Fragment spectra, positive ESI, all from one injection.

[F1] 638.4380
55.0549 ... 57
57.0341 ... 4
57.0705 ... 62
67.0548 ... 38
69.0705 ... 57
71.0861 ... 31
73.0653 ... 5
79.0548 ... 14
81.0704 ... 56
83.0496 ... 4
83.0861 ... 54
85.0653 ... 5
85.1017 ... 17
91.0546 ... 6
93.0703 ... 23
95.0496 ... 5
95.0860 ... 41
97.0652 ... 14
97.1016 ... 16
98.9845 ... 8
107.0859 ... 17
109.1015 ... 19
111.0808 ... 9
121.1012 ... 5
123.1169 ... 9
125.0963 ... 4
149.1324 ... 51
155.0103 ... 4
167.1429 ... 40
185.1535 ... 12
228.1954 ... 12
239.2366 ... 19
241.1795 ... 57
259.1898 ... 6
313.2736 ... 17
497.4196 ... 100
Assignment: The ion is C32H65NO9P+. Estimated probability 0.99. It comes off at 14.1 min.
Assigned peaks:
- 55.0549 C4H7+
- 57.0341 C3H5O+
- 57.0705 C4H9+
- 67.0548 C5H7+
- 69.0705 C5H9+
- 71.0861 C5H11+
- 73.0653 C4H9O+
- 79.0548 C6H7+
- 81.0704 C6H9+
- 83.0496 C5H7O+
- 83.0861 C6H11+
- 85.0653 C5H9O+
- 85.1017 C6H13+
- 91.0546 C7H7+
- 93.0703 C7H9+
- 95.0496 C6H7O+
- 95.0860 C7H11+
- 97.0652 C6H9O+
- 97.1016 C7H13+
- 98.9845 H4O4P+
- 107.0859 C8H11+
- 109.1015 C8H13+
- 111.0808 C7H11O+
- 121.1012 C9H13+
- 123.1169 C9H15+
- 125.0963 C8H13O+
- 149.1324 C11H17+
- 155.0103 C3H8O5P+
- 167.1429 C11H19O+
- 185.1535 C11H21O2+
- 313.2736 C19H37O3+
- 497.4196 C30H57O5+

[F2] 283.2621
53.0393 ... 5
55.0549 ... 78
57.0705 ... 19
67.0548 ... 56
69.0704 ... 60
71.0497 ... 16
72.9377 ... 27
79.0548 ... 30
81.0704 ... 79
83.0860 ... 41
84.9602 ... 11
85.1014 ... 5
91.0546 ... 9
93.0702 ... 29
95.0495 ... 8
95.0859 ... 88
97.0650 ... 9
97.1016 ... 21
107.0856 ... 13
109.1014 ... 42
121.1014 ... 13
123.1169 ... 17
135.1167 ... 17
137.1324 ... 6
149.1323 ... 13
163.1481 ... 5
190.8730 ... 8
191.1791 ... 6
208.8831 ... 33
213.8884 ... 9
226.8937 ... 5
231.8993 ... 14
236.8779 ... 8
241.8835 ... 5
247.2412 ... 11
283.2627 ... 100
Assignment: [M+H]+ of C18H34O2. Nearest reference: FA 18:1; the fit is partial. It comes off at 12.5 min.
Assigned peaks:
- 53.0393 C4H5+
- 55.0549 C4H7+
- 57.0705 C4H9+
- 67.0548 C5H7+
- 69.0704 C5H9+
- 79.0548 C6H7+
- 81.0704 C6H9+
- 83.0860 C6H11+
- 85.1014 C6H13+
- 91.0546 C7H7+
- 93.0702 C7H9+
- 95.0859 C7H11+
- 97.0650 C6H9O+
- 97.1016 C7H13+
- 107.0856 C8H11+
- 109.1014 C8H13+
- 121.1014 C9H13+
- 123.1169 C9H15+
- 135.1167 C10H15+
- 149.1323 C11H17+
- 283.2627 precursor

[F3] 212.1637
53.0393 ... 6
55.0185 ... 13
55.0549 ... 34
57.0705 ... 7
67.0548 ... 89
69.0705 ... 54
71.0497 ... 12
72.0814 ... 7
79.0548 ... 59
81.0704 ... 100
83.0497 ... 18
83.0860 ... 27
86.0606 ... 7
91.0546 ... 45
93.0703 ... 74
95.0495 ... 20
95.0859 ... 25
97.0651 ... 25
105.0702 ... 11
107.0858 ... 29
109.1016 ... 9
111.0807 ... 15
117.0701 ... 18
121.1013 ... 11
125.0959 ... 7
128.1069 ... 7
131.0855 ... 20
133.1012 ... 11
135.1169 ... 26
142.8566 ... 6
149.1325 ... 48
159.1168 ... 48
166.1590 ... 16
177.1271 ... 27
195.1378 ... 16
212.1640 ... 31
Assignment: C12H22NO2+; most likely C12H21NO2 as [M+H]+. No structure assigned. Estimated probability 0.76. It comes off at 16.9 min.
Assigned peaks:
- 53.0393 C4H5+
- 55.0185 C3H3O+
- 55.0549 C4H7+
- 57.0705 C4H9+
- 67.0548 C5H7+
- 69.0705 C5H9+
- 71.0497 C4H7O+
- 72.0814 C4H10N+
- 79.0548 C6H7+
- 81.0704 C6H9+
- 83.0497 C5H7O+
- 83.0860 C6H11+
- 86.0606 C4H8NO+
- 91.0546 C7H7+
- 93.0703 C7H9+
- 95.0495 C6H7O+
- 95.0859 C7H11+
- 97.0651 C6H9O+
- 105.0702 C8H9+
- 107.0858 C8H11+
- 109.1016 C8H13+
- 111.0807 C7H11O+
- 117.0701 C9H9+
- 121.1013 C9H13+
- 125.0959 C8H13O+
- 128.1069 C7H14NO+
- 131.0855 C10H11+
- 133.1012 C10H13+
- 135.1169 C10H15+
- 149.1325 C11H17+
- 159.1168 C12H15+
- 166.1590 C11H20N+
- 177.1271 C12H17O+
- 195.1378 C12H19O2+
- 212.1640 precursor

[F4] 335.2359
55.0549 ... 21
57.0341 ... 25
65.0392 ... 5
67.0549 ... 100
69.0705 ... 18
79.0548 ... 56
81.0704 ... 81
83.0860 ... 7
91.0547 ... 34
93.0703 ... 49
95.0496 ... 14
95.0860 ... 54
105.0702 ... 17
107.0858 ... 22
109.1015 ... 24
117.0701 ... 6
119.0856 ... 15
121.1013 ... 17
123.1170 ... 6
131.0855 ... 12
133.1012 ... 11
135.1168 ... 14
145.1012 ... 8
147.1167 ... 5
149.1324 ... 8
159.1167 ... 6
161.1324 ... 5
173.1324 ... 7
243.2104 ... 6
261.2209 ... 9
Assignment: The ion is best explained as C24H31O+. It comes off at 16.0 min.
Assigned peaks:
- 55.0549 C4H7+
- 57.0341 C3H5O+
- 65.0392 C5H5+
- 67.0549 C5H7+
- 69.0705 C5H9+
- 79.0548 C6H7+
- 81.0704 C6H9+
- 83.0860 C6H11+
- 91.0547 C7H7+
- 93.0703 C7H9+
- 95.0496 C6H7O+
- 95.0860 C7H11+
- 105.0702 C8H9+
- 107.0858 C8H11+
- 109.1015 C8H13+
- 117.0701 C9H9+
- 119.0856 C9H11+
- 121.1013 C9H13+
- 123.1170 C9H15+
- 131.0855 C10H11+
- 133.1012 C10H13+
- 135.1168 C10H15+
- 145.1012 C11H13+
- 147.1167 C11H15+
- 149.1324 C11H17+
- 159.1167 C12H15+
- 161.1324 C12H17+
- 173.1324 C13H17+

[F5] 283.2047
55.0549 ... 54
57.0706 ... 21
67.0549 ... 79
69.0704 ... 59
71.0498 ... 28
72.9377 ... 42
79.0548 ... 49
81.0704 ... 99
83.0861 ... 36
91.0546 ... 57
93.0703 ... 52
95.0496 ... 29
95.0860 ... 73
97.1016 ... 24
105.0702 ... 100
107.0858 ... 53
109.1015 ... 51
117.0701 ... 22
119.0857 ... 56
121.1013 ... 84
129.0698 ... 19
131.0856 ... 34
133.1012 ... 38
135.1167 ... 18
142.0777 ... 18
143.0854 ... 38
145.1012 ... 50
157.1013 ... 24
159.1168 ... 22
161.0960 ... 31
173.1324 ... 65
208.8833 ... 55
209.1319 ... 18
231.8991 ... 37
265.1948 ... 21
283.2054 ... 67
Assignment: The ion is C20H27O+. Estimated probability 1.00. It comes off at 14.4 min.
Assigned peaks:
- 55.0549 C4H7+
- 57.0706 C4H9+
- 67.0549 C5H7+
- 69.0704 C5H9+
- 71.0498 C4H7O+
- 79.0548 C6H7+
- 81.0704 C6H9+
- 83.0861 C6H11+
- 91.0546 C7H7+
- 93.0703 C7H9+
- 95.0496 C6H7O+
- 95.0860 C7H11+
- 97.1016 C7H13+
- 105.0702 C8H9+
- 107.0858 C8H11+
- 109.1015 C8H13+
- 117.0701 C9H9+
- 119.0857 C9H11+
- 121.1013 C9H13+
- 129.0698 C10H9+
- 131.0856 C10H11+
- 133.1012 C10H13+
- 135.1167 C10H15+
- 142.0777 C11H10+•
- 143.0854 C11H11+
- 145.1012 C11H13+
- 157.1013 C12H13+
- 159.1168 C12H15+
- 161.0960 C11H13O+
- 173.1324 C13H17+
- 265.1948 C20H25+
- 283.2054 precursor

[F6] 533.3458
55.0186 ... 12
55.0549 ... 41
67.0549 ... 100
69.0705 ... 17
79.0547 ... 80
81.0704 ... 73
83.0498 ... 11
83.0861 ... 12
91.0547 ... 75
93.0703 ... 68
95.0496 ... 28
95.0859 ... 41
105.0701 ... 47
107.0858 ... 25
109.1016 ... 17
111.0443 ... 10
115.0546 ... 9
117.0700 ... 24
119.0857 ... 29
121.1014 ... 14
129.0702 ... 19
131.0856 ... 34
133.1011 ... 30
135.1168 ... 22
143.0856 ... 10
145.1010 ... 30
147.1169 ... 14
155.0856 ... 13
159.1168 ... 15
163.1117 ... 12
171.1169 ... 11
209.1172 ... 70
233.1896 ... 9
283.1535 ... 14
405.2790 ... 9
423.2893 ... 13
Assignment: Tentative composition C31H49O7+. Estimated probability 0.81. It comes off at 14.9 min.
Assigned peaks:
- 55.0186 C3H3O+
- 55.0549 C4H7+
- 67.0549 C5H7+
- 69.0705 C5H9+
- 79.0547 C6H7+
- 81.0704 C6H9+
- 83.0498 C5H7O+
- 83.0861 C6H11+
- 91.0547 C7H7+
- 93.0703 C7H9+
- 95.0496 C6H7O+
- 95.0859 C7H11+
- 105.0701 C8H9+
- 107.0858 C8H11+
- 109.1016 C8H13+
- 111.0443 C6H7O2+
- 115.0546 C9H7+
- 117.0700 C9H9+
- 119.0857 C9H11+
- 121.1014 C9H13+
- 129.0702 C10H9+
- 131.0856 C10H11+
- 133.1011 C10H13+
- 135.1168 C10H15+
- 143.0856 C11H11+
- 145.1010 C11H13+
- 147.1169 C11H15+
- 155.0856 C12H11+
- 159.1168 C12H15+
- 163.1117 C11H15O+
- 171.1169 C13H15+
- 209.1172 C12H17O3+
- 405.2790 C28H37O2+
- 423.2893 C28H39O3+

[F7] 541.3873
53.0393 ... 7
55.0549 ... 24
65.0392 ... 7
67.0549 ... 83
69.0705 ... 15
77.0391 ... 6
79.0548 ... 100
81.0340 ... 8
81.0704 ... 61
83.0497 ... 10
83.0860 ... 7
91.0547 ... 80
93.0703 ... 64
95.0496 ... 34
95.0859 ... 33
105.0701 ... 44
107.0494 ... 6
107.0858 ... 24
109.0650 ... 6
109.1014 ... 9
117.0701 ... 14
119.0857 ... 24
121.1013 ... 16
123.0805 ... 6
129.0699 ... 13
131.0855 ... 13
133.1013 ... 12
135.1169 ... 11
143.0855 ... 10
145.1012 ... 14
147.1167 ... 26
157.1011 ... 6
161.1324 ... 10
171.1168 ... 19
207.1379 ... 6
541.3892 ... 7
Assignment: The ion is C34H53O5+. Estimated probability 0.98. It comes off at 17.0 min.
Assigned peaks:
- 53.0393 C4H5+
- 55.0549 C4H7+
- 65.0392 C5H5+
- 67.0549 C5H7+
- 69.0705 C5H9+
- 77.0391 C6H5+
- 79.0548 C6H7+
- 81.0340 C5H5O+
- 81.0704 C6H9+
- 83.0497 C5H7O+
- 83.0860 C6H11+
- 91.0547 C7H7+
- 93.0703 C7H9+
- 95.0496 C6H7O+
- 95.0859 C7H11+
- 105.0701 C8H9+
- 107.0494 C7H7O+
- 107.0858 C8H11+
- 109.0650 C7H9O+
- 109.1014 C8H13+
- 117.0701 C9H9+
- 119.0857 C9H11+
- 121.1013 C9H13+
- 123.0805 C8H11O+
- 129.0699 C10H9+
- 131.0855 C10H11+
- 133.1013 C10H13+
- 135.1169 C10H15+
- 143.0855 C11H11+
- 145.1012 C11H13+
- 147.1167 C11H15+
- 157.1011 C12H13+
- 161.1324 C12H17+
- 171.1168 C13H15+
- 207.1379 C13H19O2+
- 541.3892 precursor

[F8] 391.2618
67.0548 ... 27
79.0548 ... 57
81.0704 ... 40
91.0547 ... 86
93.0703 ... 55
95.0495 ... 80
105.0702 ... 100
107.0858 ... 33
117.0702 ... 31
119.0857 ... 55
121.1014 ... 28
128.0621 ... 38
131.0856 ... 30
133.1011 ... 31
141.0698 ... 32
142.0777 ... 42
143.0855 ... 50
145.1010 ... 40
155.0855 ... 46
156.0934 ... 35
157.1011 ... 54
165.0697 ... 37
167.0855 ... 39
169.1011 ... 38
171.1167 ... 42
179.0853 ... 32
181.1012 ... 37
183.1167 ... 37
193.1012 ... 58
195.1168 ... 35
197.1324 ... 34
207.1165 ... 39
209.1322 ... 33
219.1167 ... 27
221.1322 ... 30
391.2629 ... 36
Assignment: The ion is C27H35O2+. Another ion of the same compound would help confirm this. Estimated probability 0.91. It comes off at 16.8 min.
Assigned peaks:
- 67.0548 C5H7+
- 79.0548 C6H7+
- 81.0704 C6H9+
- 91.0547 C7H7+
- 93.0703 C7H9+
- 95.0495 C6H7O+
- 105.0702 C8H9+
- 107.0858 C8H11+
- 117.0702 C9H9+
- 119.0857 C9H11+
- 121.1014 C9H13+
- 128.0621 C10H8+•
- 131.0856 C10H11+
- 133.1011 C10H13+
- 141.0698 C11H9+
- 142.0777 C11H10+•
- 143.0855 C11H11+
- 145.1010 C11H13+
- 155.0855 C12H11+
- 156.0934 C12H12+•
- 157.1011 C12H13+
- 165.0697 C13H9+
- 167.0855 C13H11+
- 169.1011 C13H13+
- 171.1167 C13H15+
- 179.0853 C14H11+
- 181.1012 C14H13+
- 183.1167 C14H15+
- 193.1012 C15H13+
- 195.1168 C15H15+
- 197.1324 C15H17+
- 207.1165 C16H15+
- 209.1322 C16H17+
- 219.1167 C17H15+
- 221.1322 C17H17+
- 391.2629 precursor

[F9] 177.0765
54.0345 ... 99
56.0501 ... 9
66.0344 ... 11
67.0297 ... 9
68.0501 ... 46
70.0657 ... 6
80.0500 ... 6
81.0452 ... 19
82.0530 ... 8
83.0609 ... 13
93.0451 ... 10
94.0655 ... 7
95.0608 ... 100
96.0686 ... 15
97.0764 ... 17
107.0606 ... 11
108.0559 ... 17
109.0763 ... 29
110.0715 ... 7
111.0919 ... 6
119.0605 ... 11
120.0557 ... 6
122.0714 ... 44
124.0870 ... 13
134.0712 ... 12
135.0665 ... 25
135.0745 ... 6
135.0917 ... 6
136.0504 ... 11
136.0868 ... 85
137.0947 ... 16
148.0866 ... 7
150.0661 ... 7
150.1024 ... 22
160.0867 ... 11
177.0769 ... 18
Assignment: The ion is C8H9N4O+. Estimated probability 0.93. It comes off at 19.0 min.
Assigned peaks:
- 54.0345 C3H4N+
- 56.0501 C3H6N+
- 66.0344 C4H4N+
- 67.0297 C3H3N2+
- 68.0501 C4H6N+
- 80.0500 C5H6N+
- 81.0452 C4H5N2+
- 83.0609 C4H7N2+
- 93.0451 C5H5N2+
- 94.0655 C6H8N+
- 95.0608 C5H7N2+
- 107.0606 C6H7N2+
- 108.0559 C5H6N3+
- 109.0763 C6H9N2+
- 110.0715 C5H8N3+
- 119.0605 C7H7N2+
- 120.0557 C6H6N3+
- 122.0714 C6H8N3+
- 134.0712 C7H8N3+
- 135.0665 C6H7N4+
- 136.0504 C6H6N3O+
- 150.0661 C7H8N3O+
- 177.0769 precursor

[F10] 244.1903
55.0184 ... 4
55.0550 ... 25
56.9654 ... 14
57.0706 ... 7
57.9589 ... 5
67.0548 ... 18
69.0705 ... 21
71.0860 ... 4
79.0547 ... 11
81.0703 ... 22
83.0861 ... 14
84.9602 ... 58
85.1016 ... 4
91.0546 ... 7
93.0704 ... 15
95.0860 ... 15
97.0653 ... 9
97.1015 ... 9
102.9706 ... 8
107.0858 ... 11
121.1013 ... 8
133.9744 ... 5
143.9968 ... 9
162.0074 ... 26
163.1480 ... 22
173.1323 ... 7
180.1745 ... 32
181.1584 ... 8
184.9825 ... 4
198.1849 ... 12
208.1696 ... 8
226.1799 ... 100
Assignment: C13H26NO3+; most likely C13H25NO3 as [M+H]+. No structure assigned. Estimated probability 0.91. It comes off at 11.0 min.
Candidates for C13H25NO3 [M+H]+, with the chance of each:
- 13-amino-13-oxotridecanoic acid, NC(=O)CCCCCCCCCCCC(=O)O (in silico), p=19%
- N-Undecanoylglycine, CCCCCCCCCCC(=O)NCC(=O)O, p=5%
- other, p=76%
Assigned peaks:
- 55.0184 C3H3O+
- 55.0550 C4H7+
- 57.0706 C4H9+
- 67.0548 C5H7+
- 69.0705 C5H9+
- 71.0860 C5H11+
- 79.0547 C6H7+
- 81.0703 C6H9+
- 83.0861 C6H11+
- 85.1016 C6H13+
- 91.0546 C7H7+
- 93.0704 C7H9+
- 95.0860 C7H11+
- 97.0653 C6H9O+
- 97.1015 C7H13+
- 107.0858 C8H11+
- 121.1013 C9H13+
- 163.1480 C12H19+
- 173.1323 C13H17+
- 180.1745 C12H22N+
- 181.1584 C12H21O+
- 198.1849 C12H24NO+
- 208.1696 C13H22NO+
- 226.1799 C13H24NO2+

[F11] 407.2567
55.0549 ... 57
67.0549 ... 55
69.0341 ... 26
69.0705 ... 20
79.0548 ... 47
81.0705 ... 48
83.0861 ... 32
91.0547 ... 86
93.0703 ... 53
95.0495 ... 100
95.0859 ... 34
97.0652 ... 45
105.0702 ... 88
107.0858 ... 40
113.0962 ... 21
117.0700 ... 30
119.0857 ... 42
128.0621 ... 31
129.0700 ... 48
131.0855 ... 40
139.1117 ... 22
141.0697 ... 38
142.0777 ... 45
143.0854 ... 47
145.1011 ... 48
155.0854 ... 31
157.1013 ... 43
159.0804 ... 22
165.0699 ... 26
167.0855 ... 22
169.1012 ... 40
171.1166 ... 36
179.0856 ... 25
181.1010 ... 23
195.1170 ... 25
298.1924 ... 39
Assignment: C27H35O3+ fits the precursor and fragments; [M+H]+ of C27H34O3. Structure not assigned. It comes off at 15.4 min.
Assigned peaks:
- 55.0549 C4H7+
- 67.0549 C5H7+
- 69.0341 C4H5O+
- 69.0705 C5H9+
- 79.0548 C6H7+
- 81.0705 C6H9+
- 83.0861 C6H11+
- 91.0547 C7H7+
- 93.0703 C7H9+
- 95.0495 C6H7O+
- 95.0859 C7H11+
- 97.0652 C6H9O+
- 105.0702 C8H9+
- 107.0858 C8H11+
- 113.0962 C7H13O+
- 117.0700 C9H9+
- 119.0857 C9H11+
- 128.0621 C10H8+•
- 129.0700 C10H9+
- 131.0855 C10H11+
- 139.1117 C9H15O+
- 141.0697 C11H9+
- 142.0777 C11H10+•
- 143.0854 C11H11+
- 145.1011 C11H13+
- 155.0854 C12H11+
- 157.1013 C12H13+
- 159.0804 C11H11O+
- 165.0699 C13H9+
- 167.0855 C13H11+
- 169.1012 C13H13+
- 171.1166 C13H15+
- 179.0856 C14H11+
- 181.1010 C14H13+
- 195.1170 C15H15+
- 298.1924 C20H26O2+•

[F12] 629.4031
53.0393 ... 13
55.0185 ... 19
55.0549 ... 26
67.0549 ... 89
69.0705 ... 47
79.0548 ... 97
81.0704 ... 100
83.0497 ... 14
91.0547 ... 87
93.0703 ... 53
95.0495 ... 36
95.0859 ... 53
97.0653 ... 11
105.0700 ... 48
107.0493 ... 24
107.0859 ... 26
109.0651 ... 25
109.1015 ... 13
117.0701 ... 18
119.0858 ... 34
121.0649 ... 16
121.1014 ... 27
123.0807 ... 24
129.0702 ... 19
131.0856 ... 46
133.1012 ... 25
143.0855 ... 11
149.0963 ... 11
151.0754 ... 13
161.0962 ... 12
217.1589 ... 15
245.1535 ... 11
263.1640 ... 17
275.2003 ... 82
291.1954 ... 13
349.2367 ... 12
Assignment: C37H57O8+; most likely C37H56O8 as [M+H]+. No structure assigned. Estimated probability 0.75. It comes off at 15.7 min.
Assigned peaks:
- 53.0393 C4H5+
- 55.0185 C3H3O+
- 55.0549 C4H7+
- 67.0549 C5H7+
- 69.0705 C5H9+
- 79.0548 C6H7+
- 81.0704 C6H9+
- 83.0497 C5H7O+
- 91.0547 C7H7+
- 93.0703 C7H9+
- 95.0495 C6H7O+
- 95.0859 C7H11+
- 97.0653 C6H9O+
- 105.0700 C8H9+
- 107.0493 C7H7O+
- 107.0859 C8H11+
- 109.0651 C7H9O+
- 109.1015 C8H13+
- 117.0701 C9H9+
- 119.0858 C9H11+
- 121.0649 C8H9O+
- 121.1014 C9H13+
- 123.0807 C8H11O+
- 129.0702 C10H9+
- 131.0856 C10H11+
- 133.1012 C10H13+
- 143.0855 C11H11+
- 149.0963 C10H13O+
- 151.0754 C9H11O2+
- 161.0962 C11H13O+
- 217.1589 C15H21O+
- 245.1535 C16H21O2+
- 263.1640 C16H23O3+
- 275.2003 C18H27O2+
- 291.1954 C18H27O3+

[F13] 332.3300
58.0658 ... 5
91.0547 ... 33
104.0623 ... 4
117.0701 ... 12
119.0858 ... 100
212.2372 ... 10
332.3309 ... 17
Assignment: Tentative composition C23H42N+. Estimated probability 0.79. It comes off at 14.1 min.
Assigned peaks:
- 58.0658 C3H8N+
- 91.0547 C7H7+
- 117.0701 C9H9+
- 119.0858 C9H11+
- 212.2372 C14H30N+
- 332.3309 precursor

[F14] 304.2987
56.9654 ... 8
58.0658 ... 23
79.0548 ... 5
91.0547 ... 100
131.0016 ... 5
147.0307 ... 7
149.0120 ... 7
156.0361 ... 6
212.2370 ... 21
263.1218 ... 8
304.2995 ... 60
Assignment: [M]+ of C21H38N: Benzododecinium, CCCCCCCCCCCC[N+](C)(C)Cc1ccccc1, or an isomer much like it. Likely class: Benzene and substituted derivatives. Estimated probability 0.92. It comes off at 13.3 min.
Candidates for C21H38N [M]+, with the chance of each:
- Benzododecinium, CCCCCCCCCCCC[N+](C)(C)Cc1ccccc1, p=46%
- other, p=54%
Assigned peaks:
- 58.0658 C3H8N+
- 79.0548 C6H7+
- 91.0547 C7H7+
- 212.2370 C14H30N+
- 304.2995 precursor

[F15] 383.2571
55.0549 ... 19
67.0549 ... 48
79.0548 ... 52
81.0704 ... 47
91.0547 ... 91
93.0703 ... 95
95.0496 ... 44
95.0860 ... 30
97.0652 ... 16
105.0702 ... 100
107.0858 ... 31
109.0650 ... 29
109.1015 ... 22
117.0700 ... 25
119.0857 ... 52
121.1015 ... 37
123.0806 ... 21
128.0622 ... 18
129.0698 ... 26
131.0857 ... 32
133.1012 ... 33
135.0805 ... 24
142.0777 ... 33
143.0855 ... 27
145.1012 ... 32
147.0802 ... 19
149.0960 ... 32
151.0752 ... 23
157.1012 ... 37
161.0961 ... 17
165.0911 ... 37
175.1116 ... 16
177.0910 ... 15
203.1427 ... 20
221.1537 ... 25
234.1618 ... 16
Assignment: C25H35O3+; most likely C25H34O3 as [M+H]+. No structure assigned. Estimated probability 0.74. It comes off at 16.3 min.
Candidates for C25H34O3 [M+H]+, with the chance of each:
- 5,6-epoxy-3-hydroxy-5,6-dihydro-12'-apo-beta-caroten-12'-al, CC(C=O)=CC=CC=C(C)C=CC=C(C)C=CC12OC1(C)CC(O)CC2(C)C, p=13%
- CC(C=O)=CC=CC=C(C)C=CC=C(C)C=C=C1C(C)(C)CC(O)CC1(C)O, p=4%
- CC(C=CC=C(C)C=CC1=C(C)C(=O)C(O)CC1(C)C)=CC=CC=C(C)CO (in silico), p=3%
- other, p=80%
Assigned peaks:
- 55.0549 C4H7+
- 67.0549 C5H7+
- 79.0548 C6H7+
- 81.0704 C6H9+
- 91.0547 C7H7+
- 93.0703 C7H9+
- 95.0496 C6H7O+
- 95.0860 C7H11+
- 97.0652 C6H9O+
- 105.0702 C8H9+
- 107.0858 C8H11+
- 109.0650 C7H9O+
- 109.1015 C8H13+
- 117.0700 C9H9+
- 119.0857 C9H11+
- 121.1015 C9H13+
- 123.0806 C8H11O+
- 128.0622 C10H8+•
- 129.0698 C10H9+
- 131.0857 C10H11+
- 133.1012 C10H13+
- 135.0805 C9H11O+
- 142.0777 C11H10+•
- 143.0855 C11H11+
- 145.1012 C11H13+
- 147.0802 C10H11O+
- 149.0960 C10H13O+
- 151.0752 C9H11O2+
- 157.1012 C12H13+
- 161.0961 C11H13O+
- 165.0911 C10H13O2+
- 175.1116 C12H15O+
- 177.0910 C11H13O2+
- 203.1427 C14H19O+
- 221.1537 C14H21O2+
- 234.1618 C15H22O2+•

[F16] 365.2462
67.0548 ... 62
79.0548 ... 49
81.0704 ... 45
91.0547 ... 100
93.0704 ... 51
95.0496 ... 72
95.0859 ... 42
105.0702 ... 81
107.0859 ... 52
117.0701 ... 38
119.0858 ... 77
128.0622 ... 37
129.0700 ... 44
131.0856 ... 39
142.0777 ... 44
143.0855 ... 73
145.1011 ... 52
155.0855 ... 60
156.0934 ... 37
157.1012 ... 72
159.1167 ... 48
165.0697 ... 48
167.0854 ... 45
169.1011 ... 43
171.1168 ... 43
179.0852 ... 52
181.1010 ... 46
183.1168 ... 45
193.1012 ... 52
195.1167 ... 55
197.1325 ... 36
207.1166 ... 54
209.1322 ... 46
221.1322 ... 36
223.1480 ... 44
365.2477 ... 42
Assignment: The ion is C25H33O2+. Estimated probability 1.00. It comes off at 16.4 min.
Assigned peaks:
- 67.0548 C5H7+
- 79.0548 C6H7+
- 81.0704 C6H9+
- 91.0547 C7H7+
- 93.0704 C7H9+
- 95.0496 C6H7O+
- 95.0859 C7H11+
- 105.0702 C8H9+
- 107.0859 C8H11+
- 117.0701 C9H9+
- 119.0858 C9H11+
- 128.0622 C10H8+•
- 129.0700 C10H9+
- 131.0856 C10H11+
- 142.0777 C11H10+•
- 143.0855 C11H11+
- 145.1011 C11H13+
- 155.0855 C12H11+
- 156.0934 C12H12+•
- 157.1012 C12H13+
- 159.1167 C12H15+
- 165.0697 C13H9+
- 167.0854 C13H11+
- 169.1011 C13H13+
- 171.1168 C13H15+
- 179.0852 C14H11+
- 181.1010 C14H13+
- 183.1168 C14H15+
- 193.1012 C15H13+
- 195.1167 C15H15+
- 197.1325 C15H17+
- 207.1166 C16H15+
- 209.1322 C16H17+
- 221.1322 C17H17+
- 223.1480 C17H19+
- 365.2477 precursor

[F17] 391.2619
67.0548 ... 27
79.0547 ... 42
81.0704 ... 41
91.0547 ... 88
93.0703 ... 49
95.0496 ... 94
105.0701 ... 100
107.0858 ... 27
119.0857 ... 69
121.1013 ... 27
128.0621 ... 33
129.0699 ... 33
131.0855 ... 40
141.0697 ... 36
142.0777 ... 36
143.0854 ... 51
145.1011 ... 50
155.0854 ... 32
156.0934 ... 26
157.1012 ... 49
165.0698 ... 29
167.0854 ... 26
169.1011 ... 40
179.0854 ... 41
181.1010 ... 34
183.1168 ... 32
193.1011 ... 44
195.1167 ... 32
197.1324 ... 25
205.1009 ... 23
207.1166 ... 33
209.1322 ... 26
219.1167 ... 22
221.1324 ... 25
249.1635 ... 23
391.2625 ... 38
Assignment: Formula only (level 4): ion C27H35O2+; adduct uncertain. It comes off at 15.0 min.
Assigned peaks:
- 67.0548 C5H7+
- 79.0547 C6H7+
- 81.0704 C6H9+
- 91.0547 C7H7+
- 93.0703 C7H9+
- 95.0496 C6H7O+
- 105.0701 C8H9+
- 107.0858 C8H11+
- 119.0857 C9H11+
- 121.1013 C9H13+
- 128.0621 C10H8+•
- 129.0699 C10H9+
- 131.0855 C10H11+
- 141.0697 C11H9+
- 142.0777 C11H10+•
- 143.0854 C11H11+
- 145.1011 C11H13+
- 155.0854 C12H11+
- 156.0934 C12H12+•
- 157.1012 C12H13+
- 165.0698 C13H9+
- 167.0854 C13H11+
- 169.1011 C13H13+
- 179.0854 C14H11+
- 181.1010 C14H13+
- 183.1168 C14H15+
- 193.1011 C15H13+
- 195.1167 C15H15+
- 197.1324 C15H17+
- 205.1009 C16H13+
- 207.1166 C16H15+
- 209.1322 C16H17+
- 219.1167 C17H15+
- 221.1324 C17H17+
- 391.2625 precursor

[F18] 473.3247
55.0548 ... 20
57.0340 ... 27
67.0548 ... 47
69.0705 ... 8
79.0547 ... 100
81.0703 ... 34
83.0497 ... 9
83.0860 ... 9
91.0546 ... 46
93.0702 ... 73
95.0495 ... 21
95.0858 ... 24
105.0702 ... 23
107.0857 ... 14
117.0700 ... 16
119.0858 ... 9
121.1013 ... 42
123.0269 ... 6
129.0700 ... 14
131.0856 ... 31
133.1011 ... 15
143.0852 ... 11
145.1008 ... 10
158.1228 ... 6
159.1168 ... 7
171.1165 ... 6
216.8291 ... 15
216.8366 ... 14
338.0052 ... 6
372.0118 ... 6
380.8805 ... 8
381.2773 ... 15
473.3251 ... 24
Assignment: The ion is C29H45O5+. Estimated probability 0.96. It comes off at 16.1 min.
Assigned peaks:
- 55.0548 C4H7+
- 57.0340 C3H5O+
- 67.0548 C5H7+
- 69.0705 C5H9+
- 79.0547 C6H7+
- 81.0703 C6H9+
- 83.0497 C5H7O+
- 83.0860 C6H11+
- 91.0546 C7H7+
- 93.0702 C7H9+
- 95.0495 C6H7O+
- 95.0858 C7H11+
- 105.0702 C8H9+
- 107.0857 C8H11+
- 117.0700 C9H9+
- 119.0858 C9H11+
- 121.1013 C9H13+
- 129.0700 C10H9+
- 131.0856 C10H11+
- 133.1011 C10H13+
- 143.0852 C11H11+
- 145.1008 C11H13+
- 159.1168 C12H15+
- 171.1165 C13H15+
- 473.3251 precursor

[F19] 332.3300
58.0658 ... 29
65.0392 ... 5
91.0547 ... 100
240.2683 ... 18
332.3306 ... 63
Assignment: The ion is C23H42N+. Estimated probability 1.00. It comes off at 14.6 min.
Assigned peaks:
- 58.0658 C3H8N+
- 65.0392 C5H5+
- 91.0547 C7H7+
- 240.2683 C16H34N+
- 332.3306 precursor

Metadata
Organism: Arabidopsis thaliana
MS platform: Q Exactive
This injection: extract: methanol-water (1:1); material: leaves; setting: ambient light; treatment: wounding; time: 0 h after wounding; method: C18 reverse phase, positive ESI, Q Exactive; genotype: wild type (Col)
Title: Athaliana WT mutant 0-6h positive mode
